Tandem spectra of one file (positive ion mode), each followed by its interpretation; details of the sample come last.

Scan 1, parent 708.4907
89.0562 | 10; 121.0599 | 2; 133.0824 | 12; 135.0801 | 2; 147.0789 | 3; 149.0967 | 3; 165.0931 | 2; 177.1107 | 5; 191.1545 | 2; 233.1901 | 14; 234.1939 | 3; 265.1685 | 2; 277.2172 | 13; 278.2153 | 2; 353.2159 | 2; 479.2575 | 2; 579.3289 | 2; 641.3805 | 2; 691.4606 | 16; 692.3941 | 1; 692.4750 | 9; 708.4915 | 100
Likely formula C36H66O12 ([M+NH4]+, ion C36H70NO12+). (p = 0.95). RT 10.4 min.
Assigned peaks: 708.4915: C36H70NO12+ precursor; 691.4606: C36H67O12+; 353.2159: C16H33O8+; 277.2172: C18H29O2+; 149.0967: C10H13O+; 147.0789: C10H11O+; 135.0801: C9H11O+
Chance of each structure for C36H66O12 [M+NH4]+: Octoxynol-11, CC(C)(C)CC(C)(C)c1ccc(OCCOCCOCCOCCOCCOCCOCCOCCOCCOCCOCCO)cc1 51%; CCCCCCCCc1ccc(OCCOCCOCCOCCOCCOCCOCCOCCOCCOCCOCCO)cc1 11%; none of these 38%

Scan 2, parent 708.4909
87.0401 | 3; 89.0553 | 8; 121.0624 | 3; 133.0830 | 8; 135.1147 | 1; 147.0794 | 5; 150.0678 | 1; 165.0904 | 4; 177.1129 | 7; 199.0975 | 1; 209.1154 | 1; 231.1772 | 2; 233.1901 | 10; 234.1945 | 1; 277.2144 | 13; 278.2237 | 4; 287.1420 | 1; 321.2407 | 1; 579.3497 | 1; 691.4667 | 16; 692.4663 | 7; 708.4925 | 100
Likely formula C36H66O12 ([M+NH4]+, ion C36H70NO12+). (p = 0.94). RT 11.5 min.
Assigned peaks: 708.4925: C36H70NO12+ precursor; 691.4667: C36H67O12+; 321.2407: C20H33O3+; 287.1420: C21H19O+; 277.2144: C18H29O2+; 209.1154: C12H17O3+; 199.0975: C10H15O4+; 165.0904: C10H13O2+; 147.0794: C10H11O+
Chance of each structure for C36H66O12 [M+NH4]+: Octoxynol-11, CC(C)(C)CC(C)(C)c1ccc(OCCOCCOCCOCCOCCOCCOCCOCCOCCOCCOCCO)cc1 51%; CCCCCCCCc1ccc(OCCOCCOCCOCCOCCOCCOCCOCCOCCOCCOCCO)cc1 11%; none of these 38%

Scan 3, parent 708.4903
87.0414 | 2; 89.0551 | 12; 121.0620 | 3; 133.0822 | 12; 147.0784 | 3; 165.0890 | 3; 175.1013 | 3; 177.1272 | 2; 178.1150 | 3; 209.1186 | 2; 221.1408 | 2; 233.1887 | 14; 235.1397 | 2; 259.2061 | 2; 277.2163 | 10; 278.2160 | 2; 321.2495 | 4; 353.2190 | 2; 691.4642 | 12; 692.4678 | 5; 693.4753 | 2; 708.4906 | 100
Ion formula C36H70NO12+; adduct and structure open. (p = 0.98). RT 10.9 min.
Assigned peaks: 708.4906: C36H70NO12+ precursor; 691.4642: C36H67O12+; 277.2163: C18H29O2+; 259.2061: C18H27O+; 177.1272: C12H17O+; 165.0890: C10H13O2+; 147.0784: C10H11O+

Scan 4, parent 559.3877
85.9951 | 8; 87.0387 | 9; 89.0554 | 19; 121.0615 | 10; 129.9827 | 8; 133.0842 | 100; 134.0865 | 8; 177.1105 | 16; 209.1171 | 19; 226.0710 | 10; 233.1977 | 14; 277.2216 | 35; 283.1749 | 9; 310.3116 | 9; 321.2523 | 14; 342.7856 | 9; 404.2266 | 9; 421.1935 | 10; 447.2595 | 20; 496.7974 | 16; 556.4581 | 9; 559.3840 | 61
Ion formula C30H55O9+; adduct and structure open. This ion alone may not settle the call. (p = 0.92). RT 13.3 min.
Assigned peaks: 559.3840: C30H55O9+ precursor; 447.2595: C22H39O9+; 283.1749: C12H27O7+; 209.1171: C12H17O3+

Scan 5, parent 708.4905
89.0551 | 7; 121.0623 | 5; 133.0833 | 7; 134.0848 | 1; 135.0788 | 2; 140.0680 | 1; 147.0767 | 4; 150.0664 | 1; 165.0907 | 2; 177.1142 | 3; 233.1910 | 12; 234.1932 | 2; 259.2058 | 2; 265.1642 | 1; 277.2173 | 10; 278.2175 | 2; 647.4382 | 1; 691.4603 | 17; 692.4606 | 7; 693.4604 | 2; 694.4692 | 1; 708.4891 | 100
Ion formula C36H70NO12+; adduct and structure open. (p = 0.98). RT 11.5 min.
Assigned peaks: 708.4891: C36H70NO12+ precursor; 694.4692: C35H68NO12+; 691.4603: C36H67O12+; 647.4382: C34H63O11+; 277.2173: C18H29O2+; 265.1642: C12H25O6+; 259.2058: C18H27O+; 165.0907: C10H13O2+; 135.0788: C9H11O+

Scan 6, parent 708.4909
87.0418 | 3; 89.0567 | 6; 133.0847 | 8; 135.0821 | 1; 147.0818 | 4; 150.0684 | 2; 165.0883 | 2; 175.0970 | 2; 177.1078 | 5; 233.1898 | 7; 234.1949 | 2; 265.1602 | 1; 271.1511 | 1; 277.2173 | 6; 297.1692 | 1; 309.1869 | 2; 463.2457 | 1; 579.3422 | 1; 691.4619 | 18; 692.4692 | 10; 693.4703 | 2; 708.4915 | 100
Likely formula C36H66O12 ([M+NH4]+, ion C36H70NO12+). (p = 0.95). RT 10.9 min.
Assigned peaks: 708.4915: C36H70NO12+ precursor; 691.4619: C36H67O12+; 309.1869: C14H29O7+; 297.1692: C16H25O5+; 277.2173: C18H29O2+; 271.1511: C14H23O5+; 265.1602: C19H21O+; 175.0970: C8H15O4+
Chance of each structure for C36H66O12 [M+NH4]+: Octoxynol-11, CC(C)(C)CC(C)(C)c1ccc(OCCOCCOCCOCCOCCOCCOCCOCCOCCOCCOCCO)cc1 51%; CCCCCCCCc1ccc(OCCOCCOCCOCCOCCOCCOCCOCCOCCOCCOCCO)cc1 11%; none of these 38%

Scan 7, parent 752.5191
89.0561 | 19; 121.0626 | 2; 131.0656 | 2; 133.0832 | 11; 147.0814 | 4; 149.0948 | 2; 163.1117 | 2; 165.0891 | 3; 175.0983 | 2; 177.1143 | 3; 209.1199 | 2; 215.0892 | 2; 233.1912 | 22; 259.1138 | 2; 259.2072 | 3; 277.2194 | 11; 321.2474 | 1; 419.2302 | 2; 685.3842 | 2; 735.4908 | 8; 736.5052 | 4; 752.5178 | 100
Likely formula C38H70O13 ([M+NH4]+, ion C38H74NO13+). (p = 0.94). RT 11.0 min.
Assigned peaks: 752.5178: C38H74NO13+ precursor; 735.4908: C38H71O13+; 259.2072: C18H27O+; 215.0892: C10H15O5+; 165.0891: C10H13O2+; 163.1117: C11H15O+; 149.0948: C10H13O+; 147.0814: C10H11O+
Chance of each structure for C38H70O13 [M+NH4]+: CC(C)(C)CC(C)(C)c1ccc(OCCOCCOCCOCCOCCOCCOCCOCCOCCOCCOCCOCCO)cc1 56%; CCCCCCCCc1ccc(OCCOCCOCCOCCOCCOCCOCCOCCOCCOCCOCCOCCO)cc1 8%; none of these 36%

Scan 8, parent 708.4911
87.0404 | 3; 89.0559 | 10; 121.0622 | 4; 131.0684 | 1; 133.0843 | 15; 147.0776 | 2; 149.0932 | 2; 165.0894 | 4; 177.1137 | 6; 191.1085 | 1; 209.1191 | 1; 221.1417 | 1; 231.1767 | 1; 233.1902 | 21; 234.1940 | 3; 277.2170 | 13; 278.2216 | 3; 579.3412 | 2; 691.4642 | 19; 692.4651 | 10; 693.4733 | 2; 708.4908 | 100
Ion formula C36H70NO12+; adduct and structure open. (p = 0.98). RT 12.6 min.
Assigned peaks: 708.4908: C36H70NO12+ precursor; 691.4642: C36H67O12+; 277.2170: C18H29O2+; 165.0894: C10H13O2+; 131.0684: C6H11O3+

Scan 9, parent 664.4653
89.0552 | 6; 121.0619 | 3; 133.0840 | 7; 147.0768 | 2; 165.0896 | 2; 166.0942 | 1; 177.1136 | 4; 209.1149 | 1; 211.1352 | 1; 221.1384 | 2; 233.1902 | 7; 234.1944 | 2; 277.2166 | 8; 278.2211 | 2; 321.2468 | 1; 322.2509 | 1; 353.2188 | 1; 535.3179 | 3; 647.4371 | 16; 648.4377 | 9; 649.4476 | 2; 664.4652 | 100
Ion formula C34H66NO11+; adduct and structure open. Likely class: Benzene and substituted derivatives. (p = 0.99). RT 10.8 min.
Assigned peaks: 664.4652: C34H66NO11+ precursor; 647.4371: C34H63O11+; 322.2509: C23H32N+; 277.2166: C18H29O2+; 221.1384: C10H21O5+; 209.1149: C12H17O3+; 165.0896: C10H13O2+

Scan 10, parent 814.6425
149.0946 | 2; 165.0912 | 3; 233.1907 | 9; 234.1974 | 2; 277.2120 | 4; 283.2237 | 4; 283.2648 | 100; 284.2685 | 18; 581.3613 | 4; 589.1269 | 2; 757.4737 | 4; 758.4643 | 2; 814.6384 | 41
Likely formula C46H84O10 ([M+NH4]+, ion C46H88NO10+). (p = 0.95). RT 13.6 min.
Assigned peaks: 814.6384: C46H88NO10+ precursor; 283.2648: C18H35O2+; 283.2237: C17H31O3+
Chance of each structure for C46H84O10 [M+NH4]+: CCCCCCCCCCCCCCCC(=O)OCCOCCOCCOCCOCCOCCOCCOCCOc1ccc(CCCCCCCC)cc1 45%; none of these 55%

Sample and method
Organism: Citrus sinensis
Instrument: maXis 4G
Sample: material: leaf; extract: ethanol (100%)
Data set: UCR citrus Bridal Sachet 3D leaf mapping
